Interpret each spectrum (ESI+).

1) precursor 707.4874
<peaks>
• 83.0856 → 11 C6H11+,
• 95.0859 → 20 C7H11+,
• 109.1014 → 12 C8H13+,
• 121.1013 → 9 C9H13+,
• 135.1174 → 8 C10H15+,
• 184.0742 → 5,
• 237.2209 → 9 C16H29O+,
• 311.2588 → 10 C19H35O3+,
• 535.4722 → 100 C34H63O4+
</peaks>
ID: Likely formula C37H71O10P ([M+H]+, ion C37H72O10P+). Likely class: Glycerophospholipids. (p = 0.97). Retention time: 18.8 min.

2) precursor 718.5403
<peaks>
• 69.0695 → 11 C5H9+,
• 81.0697 → 29 C6H9+,
• 95.0853 → 54 C7H11+,
• 97.1011 → 27 C7H13+,
• 109.1013 → 32 C8H13+,
• 111.1168 → 15 C8H15+,
• 121.1012 → 27 C9H13+,
• 123.1172 → 17 C9H15+,
• 135.1170 → 26 C10H15+,
• 149.1328 → 14 C11H17+,
• 237.2216 → 19 C16H29O+,
• 265.2536 → 14 C18H33O+,
• 311.2585 → 20 C19H35O3+,
• 547.4713 → 100 C35H63O4+,
• 575.5015 → 63 C37H67O4+,
• 577.5172 → 85 C37H69O4+,
• 716.5197 → 24,
• 718.5347 → 37 C39H77NO8P+ precursor
</peaks>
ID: phosphatidylethanolamine; PE 34:1; C39H76NO8P; [M+H]+. Retention time: 18.6 min.

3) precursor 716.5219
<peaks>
• 69.0697 → 11 C5H9+,
• 83.0856 → 32 C6H11+,
• 95.0856 → 49 C7H11+,
• 97.1014 → 32 C7H13+,
• 109.1012 → 28 C8H13+,
• 111.1171 → 14 C8H15+,
• 121.1013 → 33 C9H13+,
• 135.1171 → 27 C10H15+,
• 149.1329 → 13 C11H17+,
• 163.1488 → 6 C12H19+,
• 237.2215 → 22 C16H29O+,
• 265.2538 → 16 C18H33O+,
• 311.2593 → 23 C19H35O3+,
• 339.2897 → 6 C21H39O3+,
• 547.4709 → 80 C35H63O4+,
• 575.5025 → 100 C37H67O4+,
• 577.5166 → 63 C37H69O4+,
• 716.5205 → 50 C39H75NO8P+ precursor
</peaks>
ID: PE 34:2, C39H74NO8P, [M+H]+; phosphatidylethanolamine by its class-specific fragments. Retention time: 18.4 min.

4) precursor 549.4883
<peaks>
• 67.0540 → 4 C5H7+,
• 71.0858 → 3 C5H11+,
• 81.0697 → 16 C6H9+,
• 95.0856 → 21 C7H11+,
• 109.1017 → 7 C8H13+,
• 121.1015 → 9 C9H13+,
• 135.1166 → 6 C10H15+,
• 237.2229 → 3 C16H29O+,
• 549.4876 → 100 C35H65O4+ precursor
</peaks>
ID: Best ion formula, uncertain: C35H65O4+. (p = 0.66). Retention time: 19.4 min.

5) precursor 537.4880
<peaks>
• 69.0699 → 5 C5H9+,
• 83.0850 → 10 C6H11+,
• 95.0860 → 11 C7H11+,
• 97.1013 → 17 C7H13+,
• 109.1018 → 9 C8H13+,
• 121.1014 → 14 C9H13+,
• 135.1176 → 17 C10H15+,
• 149.1330 → 14 C11H17+,
• 163.1484 → 9 C12H19+,
• 177.1645 → 4,
• 219.2108 → 57 C16H27+,
• 237.2213 → 66 C16H29O+,
• 269.2481 → 100 C17H33O2+
</peaks>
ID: Ion formula C34H65O4+; adduct and structure open. (p = 0.99). Retention time: 18.2 min.

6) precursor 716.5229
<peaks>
• 69.0696 → 15 C5H9+,
• 83.0856 → 32 C6H11+,
• 95.0855 → 56 C7H11+,
• 97.1012 → 29 C7H13+,
• 109.1015 → 34 C8H13+,
• 111.1170 → 15 C8H15+,
• 121.1015 → 40 C9H13+,
• 123.1171 → 20 C9H15+,
• 135.1173 → 35 C10H15+,
• 149.1329 → 19 C11H17+,
• 163.1492 → 9 C12H19+,
• 237.2212 → 25 C16H29O+,
• 265.2532 → 14 C18H33O+,
• 311.2585 → 18 C19H35O3+,
• 547.4709 → 87 C35H63O4+,
• 575.5030 → 100 C37H67O4+,
• 577.5176 → 73 C37H69O4+,
• 716.5219 → 53 C39H75NO8P+ precursor
</peaks>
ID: [M+H]+ of PE 34:2, C39H74NO8P (rule-based lipid annotation). Retention time: 18.4 min.

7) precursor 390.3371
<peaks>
• 120.0815 → 5 C8H10N+,
• 149.0237 → 6,
• 162.1283 → 7 C11H16N+,
• 176.1446 → 8 C12H18N+,
• 220.2062 → 24 C15H26N+,
• 232.2061 → 12 C16H26N+,
• 390.3365 → 100 C25H44NO2+ precursor
</peaks>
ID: Best ion formula, uncertain: C25H44NO2+. (p = 0.72). Retention time: 19.1 min.
Chance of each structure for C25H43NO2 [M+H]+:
N-[2-hydroxy-2-(4-propylphenyl)ethyl]tetradecanamide, CCCCCCCCCCCCCC(=O)NCC(O)c1ccc(CCC)cc1: 0.07
COCOC(CCCCC1CCCCC1)CCc1ccc(C(C)(C)C)c(N)c1: 0.03
other: 0.90

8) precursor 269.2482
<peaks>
• 69.0697 → 28 C5H9+,
• 81.0699 → 34 C6H9+,
• 83.0853 → 50 C6H11+,
• 95.0856 → 43 C7H11+,
• 97.1013 → 38 C7H13+,
• 107.0856 → 31 C8H11+,
• 109.1011 → 25 C8H13+,
• 121.1012 → 38 C9H13+,
• 123.1166 → 14 C9H15+,
• 135.1170 → 40 C10H15+,
• 137.1330 → 12 C10H17+,
• 149.1328 → 25,
• 153.1273 → 10 C10H17O+,
• 163.1481 → 15,
• 167.1431 → 8 C11H19O+,
• 219.2111 → 100 C16H27+ loss of CH6O2,
• 237.2220 → 67 C16H29O+ loss of CH4O,
• 269.2478 → 26 C17H33O2+ precursor
</peaks>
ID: Ion formula C17H33O2+; adduct and structure open. May be an in-source fragment. (p = 1.00). Retention time: 18.2 min.

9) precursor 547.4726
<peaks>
• 81.0697 → 26 C6H9+,
• 95.0855 → 23 C7H11+,
• 97.1012 → 12 C7H13+,
• 121.1015 → 18 C9H13+,
• 135.1171 → 15 C10H15+,
• 149.1329 → 4 C11H17+,
• 547.4706 → 100 C35H63O4+ precursor
</peaks>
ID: Level 4: C35H63O4+. Retention time: 18.5 min.

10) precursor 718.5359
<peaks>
• 69.0696 → 12 C5H9+,
• 83.0853 → 37 C6H11+,
• 95.0855 → 55 C7H11+,
• 97.1013 → 36 C7H13+,
• 109.1010 → 33 C8H13+,
• 111.1171 → 17 C8H15+,
• 121.1011 → 34 C9H13+,
• 135.1168 → 30 C10H15+,
• 137.1328 → 16 C10H17+,
• 149.1328 → 16 C11H17+,
• 237.2216 → 21 C16H29O+,
• 265.2538 → 14 C18H33O+,
• 311.2579 → 21 C19H35O3+,
• 547.4707 → 100 C35H63O4+,
• 575.5022 → 59 C37H67O4+,
• 577.5170 → 79 C37H69O4+,
• 716.5210 → 27,
• 718.5355 → 36 C39H77NO8P+ precursor
</peaks>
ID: Fragments are those of a phosphatidylethanolamine. Mass fits PE 34:1, C39H76NO8P, as [M+H]+. Retention time: 18.6 min.

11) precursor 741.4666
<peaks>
• 81.0699 → 9 C6H9+,
• 95.0859 → 14 C7H11+,
• 109.1023 → 9,
• 121.1013 → 6 C9H13+,
• 135.1167 → 7 C10H15+,
• 195.0036 → 100 C3H9NaO6P+,
• 289.2167 → 10 C19H29O2+,
• 603.5342 → 30,
• 741.4645 → 51 C38H71NaO10P+ precursor
</peaks>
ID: Best ion formula, uncertain: C38H71NaO10P+. Retention time: 18.2 min.

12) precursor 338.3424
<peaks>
• 69.0697 → 8,
• 81.0700 → 6 C6H9+,
• 83.0856 → 15 C6H11+,
• 86.0599 → 4 C4H8NO+,
• 95.0855 → 9 C7H11+,
• 97.1013 → 12 C7H13+,
• 100.0760 → 7 C5H10NO+,
• 111.0806 → 5 C7H11O+,
• 114.0918 → 7 C6H12NO+,
• 125.0964 → 3 C8H13O+,
• 135.1174 → 5 C10H15+,
• 149.1333 → 3 C11H17+,
• 156.1384 → 2 C9H18NO+,
• 170.1548 → 2 C10H20NO+,
• 198.1859 → 2 C12H24NO+,
• 303.3050 → 8 C22H39+ loss of H2O + NH3,
• 321.3155 → 19 C22H41O+ loss of NH3,
• 338.3419 → 100 C22H44NO+ precursor
</peaks>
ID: Tentative: FA 22:1 amide (C22H43NO, [M+H]+). Double-bond position and branching are not determined. Retention time: 18.8 min.

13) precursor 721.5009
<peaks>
• 71.0855 → 4 C5H11+,
• 81.0701 → 14 C6H9+,
• 83.0856 → 13 C6H11+,
• 85.1013 → 8 C6H13+,
• 95.0857 → 21 C7H11+,
• 97.1013 → 11 C7H13+,
• 109.1016 → 15 C8H13+,
• 121.1016 → 9 C9H13+,
• 135.1169 → 9 C10H15+,
• 137.1328 → 7 C10H17+,
• 219.2111 → 4,
• 237.2219 → 7 C16H29O+,
• 239.2375 → 6 C16H31O+,
• 311.2581 → 19 C19H35O3+,
• 313.2737 → 17 C19H37O3+,
• 549.4875 → 100 C35H65O4+,
• 578.5215 → 13,
• 719.5403 → 5
</peaks>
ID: Likely formula C38H73O10P ([M+H]+, ion C38H74O10P+). Likely class: Glycerophospholipids. (p = 0.94). Retention time: 19.2 min.

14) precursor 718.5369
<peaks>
• 69.0697 → 8 C5H9+,
• 83.0855 → 29 C6H11+,
• 95.0856 → 47 C7H11+,
• 97.1013 → 30 C7H13+,
• 109.1014 → 32 C8H13+,
• 121.1014 → 24 C9H13+,
• 135.1173 → 21 C10H15+,
• 149.1324 → 11 C11H17+,
• 163.1493 → 5,
• 237.2231 → 14,
• 265.2529 → 17 C18H33O+,
• 311.2592 → 10 C19H35O3+,
• 547.4715 → 32 C35H63O4+,
• 575.5019 → 69 C37H67O4+,
• 577.5189 → 100 C37H69O4+,
• 716.5213 → 28,
• 718.5365 → 45 C39H77NO8P+ precursor
</peaks>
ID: [M+H]+ of PE 34:1, C39H76NO8P (rule-based lipid annotation). Retention time: 18.8 min.

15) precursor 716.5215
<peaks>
• 69.0700 → 12 C5H9+,
• 81.0696 → 33 C6H9+,
• 95.0855 → 47 C7H11+,
• 109.1015 → 31 C8H13+,
• 111.1169 → 16 C8H15+,
• 121.1015 → 30 C9H13+,
• 135.1170 → 31 C10H15+,
• 137.1329 → 13 C10H17+,
• 149.1323 → 13 C11H17+,
• 163.1479 → 6 C12H19+,
• 237.2216 → 23 C16H29O+,
• 265.2527 → 14 C18H33O+,
• 311.2582 → 18 C19H35O3+,
• 339.2885 → 7 C21H39O3+,
• 547.4707 → 82 C35H63O4+,
• 575.5026 → 100 C37H67O4+,
• 577.5165 → 67 C37H69O4+,
• 716.5204 → 52 C39H75NO8P+ precursor
</peaks>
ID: Lipid: PE 34:2 (C39H74NO8P, [M+H]+). Retention time: 18.4 min.

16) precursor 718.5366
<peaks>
• 71.0850 → 10 C5H11+,
• 83.0855 → 34 C6H11+,
• 95.0853 → 57 C7H11+,
• 97.1011 → 31 C7H13+,
• 109.1012 → 35 C8H13+,
• 121.1018 → 23 C9H13+,
• 135.1168 → 24 C10H15+,
• 149.1334 → 13 C11H17+,
• 219.2120 → 6 C16H27+,
• 239.2367 → 14 C16H31O+,
• 265.2535 → 11 C18H33O+,
• 311.2568 → 18 C19H35O3+,
• 403.2713 → 9,
• 549.4877 → 100 C35H65O4+,
• 575.5023 → 58 C37H67O4+,
• 577.5186 → 96 C37H69O4+,
• 716.5237 → 22,
• 718.5356 → 44 C39H77NO8P+ precursor
</peaks>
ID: Level 3: PE 34:1 | C39H76NO8P | [M+H]+. Retention time: 19.2 min.

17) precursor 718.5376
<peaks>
• 71.0848 → 9 C5H11+,
• 81.0698 → 30 C6H9+,
• 95.0856 → 59 C7H11+,
• 97.1014 → 25 C7H13+,
• 109.1012 → 36 C8H13+,
• 111.1171 → 13 C8H15+,
• 121.1010 → 21 C9H13+,
• 135.1168 → 22 C10H15+,
• 149.1334 → 15 C11H17+,
• 239.2375 → 14 C16H31O+,
• 265.2520 → 12 C18H33O+,
• 308.2939 → 13 C20H38NO+,
• 311.2580 → 13 C19H35O3+,
• 549.4882 → 77 C35H65O4+,
• 575.5032 → 74 C37H67O4+,
• 577.5185 → 100 C37H69O4+,
• 716.5243 → 29,
• 718.5369 → 49 C39H77NO8P+ precursor
</peaks>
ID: phosphatidylethanolamine; PE 34:1; C39H76NO8P; [M+H]+. Retention time: 19.4 min.

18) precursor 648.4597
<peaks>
• 69.0692 → 5 C5H9+,
• 81.0699 → 14 C6H9+,
• 95.0858 → 16 C7H11+,
• 109.1015 → 16 C8H13+,
• 123.1168 → 14 C9H15+,
• 240.2336 → 7 C15H30NO+,
• 507.4413 → 100 C32H59O4+,
• 648.4592 → 25 C34H67NO8P+ precursor
</peaks>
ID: Fragments are those of a phosphatidylethanolamine. Mass fits PE 29:1, C34H66NO8P, as [M+H]+. Retention time: 19.4 min.

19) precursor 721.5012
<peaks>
• 71.0851 → 4 C5H11+,
• 81.0698 → 12 C6H9+,
• 85.1011 → 8 C6H13+,
• 95.0855 → 22 C7H11+,
• 97.1012 → 11 C7H13+,
• 109.1014 → 14 C8H13+,
• 111.1170 → 6 C8H15+,
• 121.1010 → 9 C9H13+,
• 135.1171 → 9 C10H15+,
• 137.1330 → 5 C10H17+,
• 163.1495 → 2,
• 237.2219 → 8 C16H29O+,
• 239.2374 → 5 C16H31O+,
• 311.2584 → 15 C19H35O3+,
• 313.2739 → 13 C19H37O3+,
• 549.4871 → 100 C35H65O4+,
• 578.5214 → 10,
• 719.5396 → 4
</peaks>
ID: Likely formula C38H73O10P ([M+H]+, ion C38H74O10P+). (p = 0.94). Retention time: 19.2 min.

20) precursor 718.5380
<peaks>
• 69.0695 → 12 C5H9+,
• 81.0697 → 39 C6H9+,
• 95.0855 → 56 C7H11+,
• 97.1013 → 30 C7H13+,
• 109.1010 → 35 C8H13+,
• 111.1169 → 19 C8H15+,
• 121.1011 → 29 C9H13+,
• 123.1171 → 22 C9H15+,
• 135.1166 → 28 C10H15+,
• 149.1332 → 20 C11H17+,
• 237.2222 → 17 C16H29O+,
• 265.2537 → 14 C18H33O+,
• 311.2584 → 20 C19H35O3+,
• 547.4717 → 61 C35H63O4+,
• 575.5027 → 71 C37H67O4+,
• 577.5173 → 100 C37H69O4+,
• 716.5204 → 28,
• 718.5357 → 44 C39H77NO8P+ precursor
</peaks>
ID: phosphatidylethanolamine; PE 34:1; C39H76NO8P; [M+H]+. Sum composition; the individual chains are not resolved. Retention time: 18.7 min.

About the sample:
Source: Vibrio
Mass spectrometer: impact II
Study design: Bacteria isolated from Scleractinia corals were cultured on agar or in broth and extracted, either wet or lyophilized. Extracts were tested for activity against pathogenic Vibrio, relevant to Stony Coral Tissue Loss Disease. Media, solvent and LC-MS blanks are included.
Medium: agar
Strain: Cn-5-10
Extract: Wet
Study: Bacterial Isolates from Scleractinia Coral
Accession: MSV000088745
